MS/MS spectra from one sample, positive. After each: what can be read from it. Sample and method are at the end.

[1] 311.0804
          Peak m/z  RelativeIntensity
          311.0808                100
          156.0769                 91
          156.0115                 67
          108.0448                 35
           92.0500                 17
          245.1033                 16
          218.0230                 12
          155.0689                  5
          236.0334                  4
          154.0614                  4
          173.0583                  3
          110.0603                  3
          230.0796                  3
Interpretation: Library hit: Sulfadimethoxine; C12H14N4O4S; [M+H]+; COc1cc(NS(=O)(=O)c2ccc(N)cc2)nc(OC)n1. The spectrum does not separate it from Sulfadoxine (COc1ncnc(NS(=O)(=O)c2ccc(N)cc2)c1OC). Compound class: Benzenoids / Benzene and substituted derivatives. RT 3.6 min.
Peak formulas, by exact mass: m/z 92.0500 C6H6N+ | m/z 108.0448 C6H6NO+ | m/z 110.0603 C6H8NO+ | m/z 154.0614 C6H8N3O2+ | m/z 156.0115 C6H6NO2S+ | m/z 156.0769 C6H10N3O2+ | m/z 218.0230 C6H8N3O4S+ (loss of C6H7N) | m/z 245.1033 C12H13N4O2+ (loss of H2O2S) | m/z 311.0808 precursor

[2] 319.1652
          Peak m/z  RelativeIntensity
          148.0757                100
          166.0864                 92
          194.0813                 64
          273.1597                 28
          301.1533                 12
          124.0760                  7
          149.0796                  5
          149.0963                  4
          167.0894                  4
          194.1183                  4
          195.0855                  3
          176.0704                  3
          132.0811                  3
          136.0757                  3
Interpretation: Ion C17H23N2O4+, likely [M+H]+ of C17H22N2O4; structure open. RT 3.6 min.
Peak formulas, by exact mass: m/z 124.0760 C7H10NO+ | m/z 148.0757 C9H10NO+ | m/z 149.0963 C10H13O+ | m/z 166.0864 C9H12NO2+ | m/z 194.0813 C10H12NO3+ | m/z 273.1597 C16H21N2O2+ (loss of CH2O2)

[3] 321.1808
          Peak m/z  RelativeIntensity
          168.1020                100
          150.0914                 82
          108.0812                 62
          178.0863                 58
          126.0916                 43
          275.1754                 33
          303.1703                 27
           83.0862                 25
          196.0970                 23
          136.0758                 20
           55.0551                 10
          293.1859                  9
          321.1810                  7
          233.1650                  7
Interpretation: Ion C17H25N2O4+, likely [M+H]+ of C17H24N2O4; structure open. RT 3.6 min.
Peak formulas, by exact mass: m/z 55.0551 C4H7+ | m/z 83.0862 C6H11+ | m/z 108.0812 C7H10N+ | m/z 126.0916 C7H12NO+ | m/z 136.0758 C8H10NO+ | m/z 150.0914 C9H12NO+ | m/z 168.1020 C9H14NO2+ | m/z 178.0863 C10H12NO2+ | m/z 196.0970 C10H14NO3+ | m/z 233.1650 C14H21N2O+ (loss of C3H4O3) | m/z 275.1754 C16H23N2O2+ (loss of CH2O2) | m/z 293.1859 C16H25N2O3+ (loss of CO) | m/z 303.1703 C17H23N2O3+ (loss of H2O) | m/z 321.1810 precursor

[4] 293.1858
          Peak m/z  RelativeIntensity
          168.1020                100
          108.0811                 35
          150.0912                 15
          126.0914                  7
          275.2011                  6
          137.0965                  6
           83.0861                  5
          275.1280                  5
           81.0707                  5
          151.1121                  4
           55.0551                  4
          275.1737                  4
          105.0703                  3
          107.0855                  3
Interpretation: Ion formula C16H25N2O3+; adduct and structure open. RT 3.7 min.
Peak formulas, by exact mass: m/z 55.0551 C4H7+ | m/z 81.0707 C6H9+ | m/z 83.0861 C6H11+ | m/z 108.0811 C7H10N+ | m/z 126.0914 C7H12NO+ | m/z 137.0965 C9H13O+ | m/z 150.0912 C9H12NO+ | m/z 151.1121 C10H15O+ | m/z 168.1020 C9H14NO2+

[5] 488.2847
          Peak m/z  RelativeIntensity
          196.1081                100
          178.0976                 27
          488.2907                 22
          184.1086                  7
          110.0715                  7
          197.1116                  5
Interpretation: Not annotated. RT 3.7 min.

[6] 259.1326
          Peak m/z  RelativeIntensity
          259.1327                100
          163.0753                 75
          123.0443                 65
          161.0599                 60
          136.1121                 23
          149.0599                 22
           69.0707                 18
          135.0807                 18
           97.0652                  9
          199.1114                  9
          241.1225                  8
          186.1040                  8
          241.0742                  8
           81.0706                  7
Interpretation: Ion formula C16H19O3+; adduct and structure open. RT 3.7 min.
Peak formulas, by exact mass: m/z 69.0707 C5H9+ | m/z 81.0706 C6H9+ | m/z 97.0652 C6H9O+ | m/z 123.0443 C7H7O2+ | m/z 135.0807 C9H11O+ | m/z 149.0599 C9H9O2+ | m/z 161.0599 C10H9O2+ (loss of C6H10O) | m/z 163.0753 C10H11O2+ (loss of C6H8O) | m/z 186.1040 C13H14O+• | m/z 199.1114 C14H15O+ (loss of C2H4O2) | m/z 241.1225 C16H17O2+ (loss of H2O) | m/z 259.1327 precursor

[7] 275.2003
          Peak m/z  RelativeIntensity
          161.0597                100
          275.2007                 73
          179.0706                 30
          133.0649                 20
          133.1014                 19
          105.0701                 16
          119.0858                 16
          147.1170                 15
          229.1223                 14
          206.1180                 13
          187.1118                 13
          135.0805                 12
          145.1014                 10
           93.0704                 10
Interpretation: Ion formula C18H27O2+; adduct and structure open. RT 3.7 min.
Peak formulas, by exact mass: m/z 93.0704 C7H9+ | m/z 105.0701 C8H9+ | m/z 119.0858 C9H11+ | m/z 133.0649 C9H9O+ | m/z 133.1014 C10H13+ | m/z 135.0805 C9H11O+ | m/z 145.1014 C11H13+ | m/z 147.1170 C11H15+ | m/z 161.0597 C10H9O2+ | m/z 187.1118 C13H15O+ (loss of C5H12O) | m/z 275.2007 precursor

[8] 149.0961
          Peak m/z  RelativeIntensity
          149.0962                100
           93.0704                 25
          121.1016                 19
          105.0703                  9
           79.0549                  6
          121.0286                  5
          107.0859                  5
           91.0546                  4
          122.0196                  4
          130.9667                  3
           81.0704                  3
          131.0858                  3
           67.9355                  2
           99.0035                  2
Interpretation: Ion formula C10H13O+; adduct and structure open. RT 3.7 min.
Peak formulas, by exact mass: m/z 79.0549 C6H7+ (loss of C4H6O) | m/z 81.0704 C6H9+ (loss of C4H4O) | m/z 91.0546 C7H7+ (loss of C3H6O) | m/z 93.0704 C7H9+ (loss of C3H4O) | m/z 105.0703 C8H9+ (loss of C2H4O) | m/z 107.0859 C8H11+ (loss of C2H2O) | m/z 121.1016 C9H13+ (loss of CO) | m/z 131.0858 C10H11+ (loss of H2O) | m/z 149.0962 precursor

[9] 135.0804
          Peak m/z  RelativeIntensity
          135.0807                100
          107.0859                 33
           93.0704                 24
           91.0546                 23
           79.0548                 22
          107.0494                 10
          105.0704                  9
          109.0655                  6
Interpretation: Ion formula C9H11O+; adduct and structure open. RT 3.7 min.
Peak formulas, by exact mass: m/z 79.0548 C6H7+ (loss of C3H4O) | m/z 91.0546 C7H7+ (loss of C2H4O) | m/z 93.0704 C7H9+ (loss of C2H2O) | m/z 105.0704 C8H9+ (loss of CH2O) | m/z 107.0494 C7H7O+ (loss of C2H4) | m/z 107.0859 C8H11+ (loss of CO) | m/z 109.0655 C7H9O+ (loss of C2H2) | m/z 135.0807 precursor

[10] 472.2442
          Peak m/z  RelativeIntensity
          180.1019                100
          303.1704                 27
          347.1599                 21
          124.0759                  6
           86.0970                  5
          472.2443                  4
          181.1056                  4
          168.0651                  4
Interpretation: Not annotated. RT 3.7 min.

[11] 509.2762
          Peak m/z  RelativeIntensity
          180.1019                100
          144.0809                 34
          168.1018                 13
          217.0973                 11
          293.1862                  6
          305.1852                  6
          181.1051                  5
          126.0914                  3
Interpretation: Not annotated. RT 3.9 min.

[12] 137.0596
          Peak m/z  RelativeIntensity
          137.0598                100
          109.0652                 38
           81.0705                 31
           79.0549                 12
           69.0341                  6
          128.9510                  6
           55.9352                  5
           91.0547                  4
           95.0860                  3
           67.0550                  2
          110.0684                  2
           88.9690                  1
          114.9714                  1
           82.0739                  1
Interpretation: Ion formula C8H9O2+; adduct and structure open. RT 3.9 min.
Peak formulas, by exact mass: m/z 67.0550 C5H7+ (loss of C3H2O2) | m/z 69.0341 C4H5O+ (loss of C4H4O) | m/z 79.0549 C6H7+ (loss of C2H2O2) | m/z 81.0705 C6H9+ (loss of C2O2) | m/z 91.0547 C7H7+ (loss of CH2O2) | m/z 109.0652 C7H9O+ (loss of CO) | m/z 137.0598 precursor

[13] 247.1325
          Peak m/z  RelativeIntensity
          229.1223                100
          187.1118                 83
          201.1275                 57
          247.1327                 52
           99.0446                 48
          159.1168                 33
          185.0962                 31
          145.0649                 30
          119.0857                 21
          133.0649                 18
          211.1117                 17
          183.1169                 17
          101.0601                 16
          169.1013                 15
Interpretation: Ion formula C15H19O3+; adduct and structure open. RT 4.0 min.
Peak formulas, by exact mass: m/z 99.0446 C5H7O2+ | m/z 101.0601 C5H9O2+ | m/z 119.0857 C9H11+ | m/z 133.0649 C9H9O+ | m/z 145.0649 C10H9O+ | m/z 159.1168 C12H15+ (loss of C3H4O3) | m/z 169.1013 C13H13+ (loss of C2H6O3) | m/z 183.1169 C14H15+ (loss of CH2O2 + H2O) | m/z 185.0962 C13H13O+ (loss of C2H6O2) | m/z 187.1118 C13H15O+ (loss of C2H4O2) | m/z 201.1275 C14H17O+ (loss of CH2O2) | m/z 211.1117 C15H15O+ (loss of 2 H2O) | m/z 229.1223 C15H17O2+ (loss of H2O) | m/z 247.1327 precursor

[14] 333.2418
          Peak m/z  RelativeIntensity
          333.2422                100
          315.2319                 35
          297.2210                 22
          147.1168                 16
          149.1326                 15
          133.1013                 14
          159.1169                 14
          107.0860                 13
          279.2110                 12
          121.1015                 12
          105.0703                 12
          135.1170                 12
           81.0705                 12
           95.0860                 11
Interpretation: Ion formula C21H33O3+; adduct and structure open. Class: Steroids and steroid derivatives. RT 4.0 min.
Peak formulas, by exact mass: m/z 81.0705 C6H9+ | m/z 95.0860 C7H11+ | m/z 105.0703 C8H9+ | m/z 107.0860 C8H11+ | m/z 121.1015 C9H13+ | m/z 133.1013 C10H13+ | m/z 135.1170 C10H15+ | m/z 147.1168 C11H15+ | m/z 149.1326 C11H17+ | m/z 159.1169 C12H15+ | m/z 279.2110 C21H27+ (loss of 3 H2O) | m/z 297.2210 C21H29O+ (loss of 2 H2O) | m/z 315.2319 C21H31O2+ (loss of H2O) | m/z 333.2422 precursor

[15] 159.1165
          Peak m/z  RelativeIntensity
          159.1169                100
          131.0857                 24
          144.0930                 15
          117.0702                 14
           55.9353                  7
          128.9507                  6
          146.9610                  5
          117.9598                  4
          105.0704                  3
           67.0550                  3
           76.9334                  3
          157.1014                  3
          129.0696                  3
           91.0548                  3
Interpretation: Ion formula C12H15+; adduct and structure open. RT 4.0 min.
Peak formulas, by exact mass: m/z 67.0550 C5H7+ (loss of C7H8) | m/z 91.0548 C7H7+ (loss of C5H8) | m/z 105.0704 C8H9+ (loss of C4H6) | m/z 117.0702 C9H9+ (loss of C3H6) | m/z 129.0696 C10H9+ (loss of C2H6) | m/z 131.0857 C10H11+ (loss of C2H4) | m/z 144.0930 C11H12+• | m/z 159.1169 precursor
Chance of each structure for C12H16O [M+H-H2O]+: 4,6-dimethyl-1,2,3,4-tetrahydronaphthalen-1-ol, Cc1ccc2c(c1)C(C)CCC2O: 0.09 | 1,6-dimethyl-3,4-dihydro-2H-naphthalen-1-ol, Cc1ccc2c(c1)CCCC2(C)O: 0.09 | 4,5-dimethyl-1,2,3,4-tetrahydronaphthalen-1-ol, Cc1cccc2c1C(C)CCC2O: 0.05 | 2,2,5-trimethyl-1,3-dihydroinden-1-ol, Cc1ccc2c(c1)CC(C)(C)C2O: 0.03 | other: 0.74

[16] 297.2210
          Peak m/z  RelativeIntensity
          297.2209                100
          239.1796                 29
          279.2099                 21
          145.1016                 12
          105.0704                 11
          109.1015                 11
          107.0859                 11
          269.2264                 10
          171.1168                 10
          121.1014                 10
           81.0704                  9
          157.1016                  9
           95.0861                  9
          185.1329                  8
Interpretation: Ion formula C21H29O+; adduct and structure open. RT 4.0 min.
Peak formulas, by exact mass: m/z 81.0704 C6H9+ | m/z 95.0861 C7H11+ | m/z 105.0704 C8H9+ | m/z 107.0859 C8H11+ | m/z 109.1015 C8H13+ | m/z 121.1014 C9H13+ | m/z 145.1016 C11H13+ | m/z 157.1016 C12H13+ | m/z 171.1168 C13H15+ | m/z 185.1329 C14H17+ | m/z 239.1796 C18H23+ (loss of C3H6O) | m/z 269.2264 C20H29+ (loss of CO) | m/z 297.2209 precursor

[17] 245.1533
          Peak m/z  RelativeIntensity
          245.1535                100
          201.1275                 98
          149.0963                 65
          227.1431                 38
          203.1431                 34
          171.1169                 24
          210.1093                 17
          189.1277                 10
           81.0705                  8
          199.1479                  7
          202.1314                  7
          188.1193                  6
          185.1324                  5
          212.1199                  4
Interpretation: Ion formula C16H21O2+; adduct and structure open. RT 4.0 min.
Peak formulas, by exact mass: m/z 81.0705 C6H9+ | m/z 149.0963 C10H13O+ (loss of C6H8O) | m/z 171.1169 C13H15+ (loss of C3H6O2) | m/z 185.1324 C14H17+ (loss of C2H4O2) | m/z 189.1277 C13H17O+ (loss of C3H4O) | m/z 199.1479 C15H19+ (loss of CH2O2) | m/z 201.1275 C14H17O+ (loss of C2H4O) | m/z 203.1431 C14H19O+ (loss of C2H2O) | m/z 227.1431 C16H19O+ (loss of H2O) | m/z 245.1535 precursor

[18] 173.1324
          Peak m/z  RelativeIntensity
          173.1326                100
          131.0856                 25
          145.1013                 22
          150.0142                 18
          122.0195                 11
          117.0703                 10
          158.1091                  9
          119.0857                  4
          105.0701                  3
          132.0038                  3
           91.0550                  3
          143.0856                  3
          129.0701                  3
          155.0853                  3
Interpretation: Ion formula C13H17+; adduct and structure open. RT 4.0 min.
Peak formulas, by exact mass: m/z 91.0550 C7H7+ (loss of C6H10) | m/z 105.0701 C8H9+ (loss of C5H8) | m/z 117.0703 C9H9+ (loss of C4H8) | m/z 119.0857 C9H11+ (loss of C4H6) | m/z 129.0701 C10H9+ (loss of C3H8) | m/z 131.0856 C10H11+ (loss of C3H6) | m/z 143.0856 C11H11+ (loss of C2H6) | m/z 145.1013 C11H13+ (loss of C2H4) | m/z 158.1091 C12H14+• | m/z 173.1326 precursor
Chance of each structure: 4,6,7-trimethyl-1,2,3,4-tetrahydronaphthalen-1-ol, Cc1cc2c(cc1C)C(O)CCC2C as [M+H-H2O]+: 0.10 | 2,2,4,7-tetramethyl-1,3-dihydroinden-1-ol, Cc1ccc(C)c2c1CC(C)(C)C2O as [M+H-H2O]+: 0.04 | 1,1,6-Trimethyl-1,2-dihydronaphthalene, Cc1ccc2c(c1)C=CCC2(C)C as [M+H]+: 0.03 | other: 0.83

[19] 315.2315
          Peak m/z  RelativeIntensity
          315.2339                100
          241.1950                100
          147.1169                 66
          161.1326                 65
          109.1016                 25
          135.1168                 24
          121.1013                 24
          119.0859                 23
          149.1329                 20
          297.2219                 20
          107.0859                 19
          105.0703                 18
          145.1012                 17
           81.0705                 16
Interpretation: Ion formula C21H31O2+; adduct and structure open. RT 4.0 min.
Peak formulas, by exact mass: m/z 81.0705 C6H9+ | m/z 105.0703 C8H9+ | m/z 107.0859 C8H11+ | m/z 109.1016 C8H13+ | m/z 119.0859 C9H11+ | m/z 121.1013 C9H13+ | m/z 135.1168 C10H15+ | m/z 145.1012 C11H13+ | m/z 147.1169 C11H15+ | m/z 149.1329 C11H17+ | m/z 161.1326 C12H17+ | m/z 241.1950 C18H25+ (loss of C3H6O2) | m/z 297.2219 C21H29O+ (loss of H2O) | m/z 315.2339 precursor

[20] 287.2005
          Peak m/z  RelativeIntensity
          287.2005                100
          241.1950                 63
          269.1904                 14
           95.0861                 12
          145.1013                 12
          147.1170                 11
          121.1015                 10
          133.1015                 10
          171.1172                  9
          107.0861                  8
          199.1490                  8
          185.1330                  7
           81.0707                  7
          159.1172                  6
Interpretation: Ion formula C19H27O2+; adduct and structure open. RT 4.1 min.
Peak formulas, by exact mass: m/z 81.0707 C6H9+ | m/z 95.0861 C7H11+ | m/z 107.0861 C8H11+ | m/z 121.1015 C9H13+ | m/z 133.1015 C10H13+ | m/z 145.1013 C11H13+ | m/z 147.1170 C11H15+ | m/z 159.1172 C12H15+ | m/z 171.1172 C13H15+ | m/z 185.1330 C14H17+ | m/z 199.1490 C15H19+ (loss of C4H8O2) | m/z 241.1950 C18H25+ (loss of CH2O2) | m/z 269.1904 C19H25O+ (loss of H2O) | m/z 287.2005 precursor

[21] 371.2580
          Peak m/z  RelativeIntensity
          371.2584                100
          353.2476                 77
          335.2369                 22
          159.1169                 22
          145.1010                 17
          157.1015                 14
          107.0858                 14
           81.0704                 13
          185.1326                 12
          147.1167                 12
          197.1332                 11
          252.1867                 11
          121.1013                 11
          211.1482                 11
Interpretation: Ion formula C24H35O3+; adduct and structure open. Class: Steroids and steroid derivatives. RT 4.1 min.
Peak formulas, by exact mass: m/z 81.0704 C6H9+ | m/z 107.0858 C8H11+ | m/z 121.1013 C9H13+ | m/z 145.1010 C11H13+ | m/z 147.1167 C11H15+ | m/z 157.1015 C12H13+ | m/z 159.1169 C12H15+ | m/z 185.1326 C14H17+ | m/z 197.1332 C15H17+ | m/z 211.1482 C16H19+ | m/z 252.1867 C19H24+• | m/z 335.2369 C24H31O+ (loss of 2 H2O) | m/z 353.2476 C24H33O2+ (loss of H2O) | m/z 371.2584 precursor

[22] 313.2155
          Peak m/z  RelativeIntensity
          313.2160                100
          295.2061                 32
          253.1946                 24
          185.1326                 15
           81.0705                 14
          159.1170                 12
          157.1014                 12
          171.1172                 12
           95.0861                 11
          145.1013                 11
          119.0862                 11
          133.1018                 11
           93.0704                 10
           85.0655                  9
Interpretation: Ion formula C21H29O2+; adduct and structure open. RT 4.1 min.
Peak formulas, by exact mass: m/z 81.0705 C6H9+ | m/z 85.0655 C5H9O+ | m/z 93.0704 C7H9+ | m/z 95.0861 C7H11+ | m/z 119.0862 C9H11+ | m/z 133.1018 C10H13+ | m/z 145.1013 C11H13+ | m/z 157.1014 C12H13+ | m/z 159.1170 C12H15+ | m/z 171.1172 C13H15+ | m/z 185.1326 C14H17+ | m/z 253.1946 C19H25+ (loss of C2H4O2) | m/z 295.2061 C21H27O+ (loss of H2O) | m/z 313.2160 precursor

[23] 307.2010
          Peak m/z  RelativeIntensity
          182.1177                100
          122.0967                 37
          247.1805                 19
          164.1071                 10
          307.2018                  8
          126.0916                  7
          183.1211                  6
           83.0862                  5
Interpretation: Best ion formula, uncertain: C17H27N2O3+. RT 4.1 min.
Peak formulas, by exact mass: m/z 83.0862 C6H11+ | m/z 122.0967 C8H12N+ | m/z 126.0916 C7H12NO+ | m/z 164.1071 C10H14NO+ | m/z 182.1177 C10H16NO2+ | m/z 247.1805 C15H23N2O+ (loss of C2H4O2) | m/z 307.2018 precursor

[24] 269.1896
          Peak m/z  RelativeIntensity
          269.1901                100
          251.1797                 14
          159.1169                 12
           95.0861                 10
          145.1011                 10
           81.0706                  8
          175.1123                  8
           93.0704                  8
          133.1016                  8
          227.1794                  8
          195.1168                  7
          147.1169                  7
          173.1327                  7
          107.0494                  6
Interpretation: Ion formula C19H25O+; adduct and structure open. RT 4.1 min.
Peak formulas, by exact mass: m/z 81.0706 C6H9+ | m/z 93.0704 C7H9+ | m/z 95.0861 C7H11+ | m/z 107.0494 C7H7O+ | m/z 133.1016 C10H13+ | m/z 145.1011 C11H13+ | m/z 147.1169 C11H15+ | m/z 159.1169 C12H15+ | m/z 173.1327 C13H17+ (loss of C6H8O) | m/z 175.1123 C12H15O+ (loss of C7H10) | m/z 195.1168 C15H15+ (loss of C4H10O) | m/z 227.1794 C17H23+ (loss of C2H2O) | m/z 251.1797 C19H23+ (loss of H2O) | m/z 269.1901 precursor

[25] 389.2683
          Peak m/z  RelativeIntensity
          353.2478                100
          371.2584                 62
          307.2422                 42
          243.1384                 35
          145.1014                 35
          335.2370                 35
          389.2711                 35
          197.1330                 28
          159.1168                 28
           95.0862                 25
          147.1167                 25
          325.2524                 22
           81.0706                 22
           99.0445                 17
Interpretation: Ion formula C24H37O4+; adduct and structure open. Class: Steroids and steroid derivatives. RT 4.1 min.
Peak formulas, by exact mass: m/z 81.0706 C6H9+ | m/z 95.0862 C7H11+ | m/z 99.0445 C5H7O2+ | m/z 145.1014 C11H13+ | m/z 147.1167 C11H15+ | m/z 159.1168 C12H15+ | m/z 197.1330 C15H17+ | m/z 243.1384 C16H19O2+ | m/z 307.2422 C23H31+ (loss of CH6O4) | m/z 325.2524 C23H33O+ (loss of CH2O2 + H2O) | m/z 335.2370 C24H31O+ (loss of 3 H2O) | m/z 353.2478 C24H33O2+ (loss of 2 H2O) | m/z 371.2584 C24H35O3+ (loss of H2O) | m/z 389.2711 precursor

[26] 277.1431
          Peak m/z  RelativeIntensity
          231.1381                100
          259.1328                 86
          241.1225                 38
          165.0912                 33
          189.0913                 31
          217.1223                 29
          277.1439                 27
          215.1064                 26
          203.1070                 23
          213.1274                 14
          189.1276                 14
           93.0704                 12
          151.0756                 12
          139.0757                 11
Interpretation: Ion C16H21O4+, likely [M+H]+ of C16H20O4; structure open. RT 4.1 min.
Peak formulas, by exact mass: m/z 93.0704 C7H9+ | m/z 139.0757 C8H11O2+ | m/z 151.0756 C9H11O2+ | m/z 165.0912 C10H13O2+ | m/z 189.0913 C12H13O2+ (loss of C4H8O2) | m/z 189.1276 C13H17O+ (loss of C3H4O3) | m/z 203.1070 C13H15O2+ (loss of C3H6O2) | m/z 213.1274 C15H17O+ (loss of CH2O2 + H2O) | m/z 215.1064 C14H15O2+ (loss of C2H6O2) | m/z 217.1223 C14H17O2+ (loss of C2H4O2) | m/z 231.1381 C15H19O2+ (loss of CH2O2) | m/z 241.1225 C16H17O2+ (loss of 2 H2O) | m/z 259.1328 C16H19O3+ (loss of H2O) | m/z 277.1439 precursor
Chance of each structure: CC1=C(C)C(=O)C(CCC2(C)CCC(=O)O2)=C(C)C1=O as [M+H]+: 0.21 | CC(=CCC1=C(C)C(=O)C(C)=C(C)C1=O)CCC(=O)O as [M+H]+: 0.16 | Tocopheronic acid, CC1=C(C)C(=O)C(CCC(C)(O)CCC(=O)O)=C(C)C1=O as [M+H-H2O]+: 0.07 | other: 0.56

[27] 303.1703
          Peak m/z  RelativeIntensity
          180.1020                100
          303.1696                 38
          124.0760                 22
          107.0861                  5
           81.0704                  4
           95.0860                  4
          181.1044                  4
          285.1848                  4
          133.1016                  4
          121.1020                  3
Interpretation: Best ion formula, uncertain: C17H23N2O3+. RT 4.2 min.
Peak formulas, by exact mass: m/z 81.0704 C6H9+ | m/z 95.0860 C7H11+ | m/z 107.0861 C8H11+ | m/z 124.0760 C7H10NO+ | m/z 180.1020 C10H14NO2+ | m/z 303.1696 precursor

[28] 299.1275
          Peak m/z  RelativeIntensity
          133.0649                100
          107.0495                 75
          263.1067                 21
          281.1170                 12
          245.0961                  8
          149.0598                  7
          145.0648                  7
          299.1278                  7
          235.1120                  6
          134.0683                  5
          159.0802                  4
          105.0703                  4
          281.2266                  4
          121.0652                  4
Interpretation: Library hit: Enterolactone; C18H18O4; [M+H]+; O=C1OCC(Cc2cccc(O)c2)C1Cc1cccc(O)c1. Compound class: Lignans, neolignans and related compounds / Furanoid lignans. RT 4.2 min.
Peak formulas, by exact mass: m/z 105.0703 C8H9+ | m/z 107.0495 C7H7O+ | m/z 121.0652 C8H9O+ | m/z 133.0649 C9H9O+ | m/z 145.0648 C10H9O+ | m/z 149.0598 C9H9O2+ | m/z 159.0802 C11H11O+ | m/z 235.1120 C17H15O+ (loss of CH2O2 + H2O) | m/z 245.0961 C18H13O+ (loss of 3 H2O) | m/z 263.1067 C18H15O2+ (loss of 2 H2O) | m/z 281.1170 C18H17O3+ (loss of H2O) | m/z 299.1278 precursor

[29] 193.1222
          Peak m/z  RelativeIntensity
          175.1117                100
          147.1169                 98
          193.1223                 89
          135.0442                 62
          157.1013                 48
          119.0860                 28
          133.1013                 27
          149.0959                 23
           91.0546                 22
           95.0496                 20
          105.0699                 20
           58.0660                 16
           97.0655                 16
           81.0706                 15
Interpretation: Ion formula C12H17O2+; adduct and structure open. RT 4.2 min.
Peak formulas, by exact mass: m/z 81.0706 C6H9+ | m/z 91.0546 C7H7+ | m/z 95.0496 C6H7O+ (loss of C6H10O) | m/z 97.0655 C6H9O+ (loss of C6H8O) | m/z 105.0699 C8H9+ (loss of C4H8O2) | m/z 119.0860 C9H11+ (loss of C3H6O2) | m/z 133.1013 C10H13+ (loss of C2H4O2) | m/z 135.0442 C8H7O2+ (loss of C4H10) | m/z 147.1169 C11H15+ (loss of CH2O2) | m/z 149.0959 C10H13O+ (loss of C2H4O) | m/z 157.1013 C12H13+ (loss of 2 H2O) | m/z 175.1117 C12H15O+ (loss of H2O) | m/z 193.1223 precursor

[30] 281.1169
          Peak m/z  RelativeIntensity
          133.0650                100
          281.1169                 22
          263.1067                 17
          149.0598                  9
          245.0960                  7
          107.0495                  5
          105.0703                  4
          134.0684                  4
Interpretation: Ion formula C18H17O3+; adduct and structure open. Class: Furanoid lignans. RT 4.2 min.
Peak formulas, by exact mass: m/z 107.0495 C7H7O+ | m/z 133.0650 C9H9O+ | m/z 149.0598 C9H9O2+ | m/z 245.0960 C18H13O+ (loss of 2 H2O) | m/z 263.1067 C18H15O2+ (loss of H2O) | m/z 281.1169 precursor
Chance of each structure for C18H18O4 [M+H-H2O]+: Enterolactone, O=C1OCC(Cc2cccc(O)c2)C1Cc1cccc(O)c1: 0.30 | other: 0.70

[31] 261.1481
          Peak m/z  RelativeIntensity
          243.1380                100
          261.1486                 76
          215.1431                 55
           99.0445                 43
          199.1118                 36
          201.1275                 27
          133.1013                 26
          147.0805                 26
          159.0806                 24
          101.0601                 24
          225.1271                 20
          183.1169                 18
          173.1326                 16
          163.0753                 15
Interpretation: Ion C16H21O3+, likely [M+H]+ of C16H20O3; structure open. RT 4.3 min.
Peak formulas, by exact mass: m/z 99.0445 C5H7O2+ | m/z 101.0601 C5H9O2+ | m/z 133.1013 C10H13+ | m/z 147.0805 C10H11O+ | m/z 159.0806 C11H11O+ | m/z 163.0753 C10H11O2+ (loss of C6H10O) | m/z 173.1326 C13H17+ (loss of C3H4O3) | m/z 183.1169 C14H15+ (loss of C2H6O3) | m/z 199.1118 C14H15O+ (loss of C2H6O2) | m/z 201.1275 C14H17O+ (loss of C2H4O2) | m/z 215.1431 C15H19O+ (loss of CH2O2) | m/z 225.1271 C16H17O+ (loss of 2 H2O) | m/z 243.1380 C16H19O2+ (loss of H2O) | m/z 261.1486 precursor
Chance of each structure: CC(O)C=CC1C=CC(=O)C1=CCCCCCC(=O)O as [M+H-H2O]+: 0.05 | CC=CCC1C=CC(=O)C1=CCC1CCCC(=O)O1 as [M+H]+: 0.05 | other: 0.90

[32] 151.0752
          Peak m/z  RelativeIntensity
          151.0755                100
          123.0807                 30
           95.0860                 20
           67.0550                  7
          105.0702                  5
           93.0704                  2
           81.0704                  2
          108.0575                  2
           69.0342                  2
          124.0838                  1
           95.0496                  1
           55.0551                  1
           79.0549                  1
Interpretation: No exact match. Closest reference: 4-Methylcatechol, Cc1ccc(O)c(O)c1 ([M+H]+ 125.0597), shifted by +26.0157 (+C2H2). 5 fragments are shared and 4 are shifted. That gives C9H10O2 ([M+H]+). Most simply C2H2 more (two carbons and a double bond), position undetermined. The formula is firmer than the structure. RT 4.3 min.
Peak formulas, by exact mass: m/z 55.0551 C4H7+ (loss of C5H4O2) | m/z 67.0550 C5H7+ (loss of C4H4O2) | m/z 69.0342 C4H5O+ (loss of C5H6O) | m/z 79.0549 C6H7+ (loss of C3H4O2) | m/z 81.0704 C6H9+ (loss of C3H2O2) | m/z 93.0704 C7H9+ (loss of C2H2O2) | m/z 95.0496 C6H7O+ (loss of C3H4O) | m/z 95.0860 C7H11+ (loss of C2O2) | m/z 105.0702 C8H9+ (loss of CH2O2) | m/z 123.0807 C8H11O+ (loss of CO) | m/z 151.0755 precursor

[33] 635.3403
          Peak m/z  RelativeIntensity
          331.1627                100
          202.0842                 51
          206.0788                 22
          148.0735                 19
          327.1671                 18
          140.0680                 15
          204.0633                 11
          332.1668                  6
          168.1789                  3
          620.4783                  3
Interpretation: No confident match or formula. RT 4.3 min.

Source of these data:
Organism: Rattus norvegicus
Mass spectrometer: Q Exactive
Sample metadata: time: time point 3; method: C18 reverse phase, positive mode, Q Exactive; treatment: prebiotic diet (GOS and polydextrose); sleep: sleep deprivation; latitude and longitude as deposited: 42.06 N, 87.67 W; strain: Sprague Dawley; extract: methanol-water methanol-water (1:1); material: feces
Dataset: ONR Primary - Stool and Plasma
